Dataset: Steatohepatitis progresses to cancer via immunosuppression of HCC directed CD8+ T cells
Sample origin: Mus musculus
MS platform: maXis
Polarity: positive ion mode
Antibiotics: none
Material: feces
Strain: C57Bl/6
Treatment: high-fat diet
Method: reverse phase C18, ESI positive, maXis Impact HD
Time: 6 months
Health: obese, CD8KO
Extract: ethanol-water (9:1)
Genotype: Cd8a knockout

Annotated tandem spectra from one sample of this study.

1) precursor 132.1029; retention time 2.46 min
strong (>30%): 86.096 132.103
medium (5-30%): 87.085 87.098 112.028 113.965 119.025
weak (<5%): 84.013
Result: C6H14NO2+; most likely C6H13NO2 as [M+H]+. No structure assigned. Class: Carboxylic acids and derivatives.
Ranked candidates for C6H13NO2 [M+H]+: 44% Leucine, CC(C)CC(N)C(=O)O; 9% Isoleucine, CCC(C)C(N)C(=O)O; 47% not listed

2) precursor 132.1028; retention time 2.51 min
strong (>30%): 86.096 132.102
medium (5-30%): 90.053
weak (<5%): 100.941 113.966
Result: C6H14NO2+; most likely C6H13NO2 as [M+H]+. No structure assigned. Class: Carboxylic acids and derivatives.
Ranked candidates for C6H13NO2 [M+H]+: 50% Leucine, CC(C)CC(N)C(=O)O; 4% 2-(propylamino)propanoic acid, CCCNC(C)C(=O)O; 4% 2-(propan-2-ylamino)propanoic acid, CC(C)NC(C)C(=O)O; 42% not listed

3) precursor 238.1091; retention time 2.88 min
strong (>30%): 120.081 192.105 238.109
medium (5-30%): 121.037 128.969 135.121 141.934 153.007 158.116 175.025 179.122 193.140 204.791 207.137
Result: Peaks explained: 192.105 C11H14NO2+, 120.081 C8H10N+. C12H16NO4+; most likely C12H15NO4 as [M+H]+. No structure assigned.
Ranked candidates for C12H15NO4 [M+H]+: 23% N-lactoyl-phenylalanine, CC(O)C(=O)NC(Cc1ccccc1)C(=O)O; 3% 2-[(2-methoxyacetyl)amino]-3-phenylpropanoic acid, COCC(=O)NC(Cc1ccccc1)C(=O)O; 74% not listed

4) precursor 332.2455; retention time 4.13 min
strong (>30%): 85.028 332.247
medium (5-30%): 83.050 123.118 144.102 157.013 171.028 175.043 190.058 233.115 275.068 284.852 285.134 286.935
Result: Peaks explained: 144.102 C7H14NO2+, 123.118 C9H15+, 85.028 C4H5O2+, 83.050 C5H7O+. Fragments are those of a acylcarnitine. Mass fits CAR 10:0;O, C17H33NO5, as [M+H]+.

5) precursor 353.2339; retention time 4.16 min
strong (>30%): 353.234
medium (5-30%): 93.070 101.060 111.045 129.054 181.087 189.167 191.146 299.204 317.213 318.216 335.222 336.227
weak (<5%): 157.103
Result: Fragment formulas: 335.222 C20H31O4+, 317.213 C20H29O3+. Ion formula C20H33O5+; adduct and structure open.

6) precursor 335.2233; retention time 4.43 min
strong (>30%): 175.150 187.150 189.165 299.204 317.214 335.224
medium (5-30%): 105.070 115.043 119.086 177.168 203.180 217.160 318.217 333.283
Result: Fragments: 317.214 C20H29O3+, 299.204 C20H27O2+, 189.165 C14H21+, 187.150 C14H19+, 175.150 C13H19+, 119.086 C9H11+. Ion formula C20H31O4+; adduct and structure open.

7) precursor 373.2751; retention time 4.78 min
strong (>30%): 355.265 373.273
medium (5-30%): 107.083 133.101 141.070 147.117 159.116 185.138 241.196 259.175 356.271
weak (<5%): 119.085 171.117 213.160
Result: Fragments: 355.265 C24H35O2+, 241.196 C18H25+, 159.116 C12H15+, 133.101 C10H13+. Ion formula C24H37O3+; adduct and structure open.

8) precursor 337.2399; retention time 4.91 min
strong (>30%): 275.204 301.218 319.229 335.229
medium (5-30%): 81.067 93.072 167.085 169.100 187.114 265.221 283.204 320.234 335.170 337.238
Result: Peaks explained: 319.229 C20H31O3+, 301.218 C20H29O2+, 275.204 C18H27O2+, 167.085 C13H11+. Ion formula C20H33O4+; adduct and structure open.

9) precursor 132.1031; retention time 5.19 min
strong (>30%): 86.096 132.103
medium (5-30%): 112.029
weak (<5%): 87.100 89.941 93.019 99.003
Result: C6H14NO2+; most likely C6H13NO2 as [M+H]+. No structure assigned.
Ranked candidates for C6H13NO2 [M+H]+: 7% 2-(propylamino)propanoic acid, CCCNC(C)C(=O)O; 7% Leucine, CC(C)CC(N)C(=O)O; 86% not listed

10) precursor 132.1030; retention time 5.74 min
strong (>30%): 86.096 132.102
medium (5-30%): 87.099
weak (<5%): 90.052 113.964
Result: C6H14NO2+; most likely C6H13NO2 as [M+H]+. No structure assigned.
Ranked candidates for C6H13NO2 [M+H]+: 7% 2-(propylamino)propanoic acid, CCCNC(C)C(=O)O; 7% Leucine, CC(C)CC(N)C(=O)O; 86% not listed

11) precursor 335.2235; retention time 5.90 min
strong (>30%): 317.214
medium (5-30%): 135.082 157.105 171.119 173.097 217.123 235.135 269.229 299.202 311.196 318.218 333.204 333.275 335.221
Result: Ion formula C20H31O4+; adduct and structure open.

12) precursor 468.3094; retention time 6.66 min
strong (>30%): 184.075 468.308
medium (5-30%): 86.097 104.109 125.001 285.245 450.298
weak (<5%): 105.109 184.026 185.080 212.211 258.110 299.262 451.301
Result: Fragments: 450.298 C22H45NO6P+, 285.245 C17H33O3+, 258.110 C8H21NO6P+, 125.001 C2H6O4P+, 104.109 C5H14NO+, 86.097 C5H12N+. lysophosphatidylcholine; LPC 14:0; C22H46NO7P; [M+H]+.

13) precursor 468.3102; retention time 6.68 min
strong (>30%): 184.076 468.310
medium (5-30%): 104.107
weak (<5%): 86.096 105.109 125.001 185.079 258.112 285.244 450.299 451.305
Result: Peaks explained: 450.299 C22H45NO6P+, 285.244 C17H33O3+, 125.001 C2H6O4P+, 104.107 C5H14NO+. LPC 14:0, C22H46NO7P, [M+H]+; lysophosphatidylcholine by its class-specific fragments.

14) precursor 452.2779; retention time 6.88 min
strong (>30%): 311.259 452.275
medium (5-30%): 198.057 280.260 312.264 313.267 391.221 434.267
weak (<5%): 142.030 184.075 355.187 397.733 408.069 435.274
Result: Main product ions: 434.267 C21H41NO6P+, 311.259 C19H35O3+. Level 3: LPE 16:1 | C21H42NO7P | [M+H]+.

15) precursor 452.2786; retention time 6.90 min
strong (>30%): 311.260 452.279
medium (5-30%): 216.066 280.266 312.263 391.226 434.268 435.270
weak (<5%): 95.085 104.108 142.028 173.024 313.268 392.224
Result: Fragment formulas: 434.268 C21H41NO6P+, 391.226 C19H36O6P+, 311.260 C19H35O3+, 280.266 C18H34NO+. LPE 16:1, C21H42NO7P, [M+H]+; lysophosphatidylethanolamine by its class-specific fragments. Double-bond position and branching are not determined.

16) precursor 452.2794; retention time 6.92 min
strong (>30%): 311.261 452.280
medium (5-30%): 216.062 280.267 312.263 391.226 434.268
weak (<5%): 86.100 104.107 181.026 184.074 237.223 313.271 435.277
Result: Main product ions: 434.268 C21H41NO6P+, 311.261 C19H35O3+, 280.267 C18H34NO+, 216.062 C5H15NO6P+. Ion formula C21H43NO7P+; adduct and structure open.

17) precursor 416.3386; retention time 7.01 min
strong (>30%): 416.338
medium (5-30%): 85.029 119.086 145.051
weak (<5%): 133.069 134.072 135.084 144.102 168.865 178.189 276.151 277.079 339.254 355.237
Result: Fragments: 339.254 C20H35O4+, 145.051 C6H9O4+, 144.102 C7H14NO2+, 119.086 C9H11+, 85.029 C4H5O2+. Fragments are those of a acylcarnitine. Mass fits CAR 16:0;O, C23H45NO5, as [M+H]+.

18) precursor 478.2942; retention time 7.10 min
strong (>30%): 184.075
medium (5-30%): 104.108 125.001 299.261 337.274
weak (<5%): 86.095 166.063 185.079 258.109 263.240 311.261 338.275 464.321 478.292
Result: Fragment formulas: 337.274 C21H37O3+, 104.108 C5H14NO+. Ion formula C23H45NO7P+; adduct and structure open.

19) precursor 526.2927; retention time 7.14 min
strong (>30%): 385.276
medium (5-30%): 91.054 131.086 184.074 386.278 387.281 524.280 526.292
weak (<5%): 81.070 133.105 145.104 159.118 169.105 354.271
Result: Fragment formulas: 184.074 C5H15NO4P+, 131.086 C10H11+, 91.054 C7H7+. Ion formula C27H45NO7P+; adduct and structure open.

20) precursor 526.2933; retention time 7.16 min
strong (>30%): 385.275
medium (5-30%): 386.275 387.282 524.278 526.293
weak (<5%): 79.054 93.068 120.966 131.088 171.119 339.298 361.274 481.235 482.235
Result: Fragments are those of a lysophosphatidylethanolamine. Mass fits LPE 22:6, C27H44NO7P, as [M+H]+.

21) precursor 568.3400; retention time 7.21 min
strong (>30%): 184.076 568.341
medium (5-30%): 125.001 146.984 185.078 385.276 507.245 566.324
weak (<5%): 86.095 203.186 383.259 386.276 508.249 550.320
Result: Fragments: 146.984 C4H4O4P+, 125.001 C2H6O4P+. Ion formula C30H51NO7P+; adduct and structure open.

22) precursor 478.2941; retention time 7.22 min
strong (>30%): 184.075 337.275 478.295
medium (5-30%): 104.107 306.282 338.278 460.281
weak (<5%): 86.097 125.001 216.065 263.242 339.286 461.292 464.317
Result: Fragments: 460.281 C23H43NO6P+, 337.275 C21H37O3+, 104.107 C5H14NO+. Ion formula C23H45NO7P+; adduct and structure open.

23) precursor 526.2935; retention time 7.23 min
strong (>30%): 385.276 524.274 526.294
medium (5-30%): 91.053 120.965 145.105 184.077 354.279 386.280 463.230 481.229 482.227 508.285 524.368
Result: Peaks explained: 508.285 C27H43NO6P+, 463.230 C25H36O6P+, 91.053 C7H7+. Ion formula C27H45NO7P+; adduct and structure open. Class: Glycerophospholipids.

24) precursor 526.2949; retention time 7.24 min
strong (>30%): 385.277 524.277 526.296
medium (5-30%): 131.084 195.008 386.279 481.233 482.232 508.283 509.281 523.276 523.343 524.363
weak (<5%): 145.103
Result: Main product ions: 508.283 C27H43NO6P+, 482.232 C24H37NO7P+, 481.233 C25H38O7P+. LPE 22:6, C27H44NO7P, [M+H]+; lysophosphatidylethanolamine by its class-specific fragments.

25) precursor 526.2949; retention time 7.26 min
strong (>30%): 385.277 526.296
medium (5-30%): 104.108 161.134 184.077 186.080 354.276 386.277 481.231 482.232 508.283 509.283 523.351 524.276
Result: Peaks explained: 508.283 C27H43NO6P+, 184.077 C12H10NO+, 161.134 C12H17+, 104.108 C5H14NO+. Ion formula C27H45NO7P+; adduct and structure open.

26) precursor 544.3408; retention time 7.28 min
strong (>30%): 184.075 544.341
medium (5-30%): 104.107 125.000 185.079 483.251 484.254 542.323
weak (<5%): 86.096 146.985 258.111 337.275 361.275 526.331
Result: lysophosphatidylcholine; LPC 20:4; C28H50NO7P; [M+H]+.

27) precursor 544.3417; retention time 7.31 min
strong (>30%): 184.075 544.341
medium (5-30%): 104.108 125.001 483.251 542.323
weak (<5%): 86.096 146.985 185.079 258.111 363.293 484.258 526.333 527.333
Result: Fragment formulas: 125.001 C2H6O4P+, 104.108 C5H14NO+, 86.096 C5H12N+. lysophosphatidylcholine; LPC 20:4; C28H50NO7P; [M+H]+. Double-bond position and branching are not determined.

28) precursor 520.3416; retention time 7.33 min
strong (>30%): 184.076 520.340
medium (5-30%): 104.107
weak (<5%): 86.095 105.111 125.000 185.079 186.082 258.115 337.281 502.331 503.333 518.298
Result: [M+H]+ of LPC 18:2, C26H50NO7P (rule-based lipid annotation).

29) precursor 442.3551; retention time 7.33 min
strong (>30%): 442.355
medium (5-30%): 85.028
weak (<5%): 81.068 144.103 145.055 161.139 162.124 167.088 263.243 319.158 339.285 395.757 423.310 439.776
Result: Main product ions: 167.088 C13H11+, 144.103 C7H14NO2+, 85.028 C4H5O2+. [M+H]+ of CAR 18:1;O, C25H47NO5 (rule-based lipid annotation). The places of the oxygens and of any double bond are not determined.

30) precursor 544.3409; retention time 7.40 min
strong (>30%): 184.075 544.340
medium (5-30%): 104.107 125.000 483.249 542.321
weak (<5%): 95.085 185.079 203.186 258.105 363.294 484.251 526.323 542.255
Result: Fragment formulas: 363.294 C23H39O3+, 125.000 C2H6O4P+, 104.107 C5H14NO+. Fragments are those of a lysophosphatidylcholine. Mass fits LPC 20:4, C28H50NO7P, as [M+H]+.

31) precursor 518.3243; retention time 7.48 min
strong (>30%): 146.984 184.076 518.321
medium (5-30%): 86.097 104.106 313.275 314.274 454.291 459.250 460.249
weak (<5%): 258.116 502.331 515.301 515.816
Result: Assigned ions: 459.250 C21H41NaO7P+, 313.275 C19H37O3+. Ion formula C24H50NNaO7P+; adduct and structure open.

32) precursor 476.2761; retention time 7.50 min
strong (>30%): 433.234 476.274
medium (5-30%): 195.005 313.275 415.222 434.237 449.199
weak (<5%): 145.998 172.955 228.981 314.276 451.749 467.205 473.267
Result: Peaks explained: 433.234 C19H39NaO7P+, 415.222 C19H37NaO6P+, 313.275 C19H37O3+, 145.998 C2H6NNaO3P+. [M+Na]+ of C21H44NO7P. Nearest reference: LPE 16:0; the fit is partial.

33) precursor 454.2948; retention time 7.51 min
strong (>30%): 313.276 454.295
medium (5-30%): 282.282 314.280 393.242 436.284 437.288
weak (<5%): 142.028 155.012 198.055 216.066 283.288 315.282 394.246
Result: Peaks explained: 436.284 C21H43NO6P+, 393.242 C19H38O6P+, 313.276 C19H37O3+, 282.282 C18H36NO+. [M+H]+ of LPE 16:0, C21H44NO7P (rule-based lipid annotation).
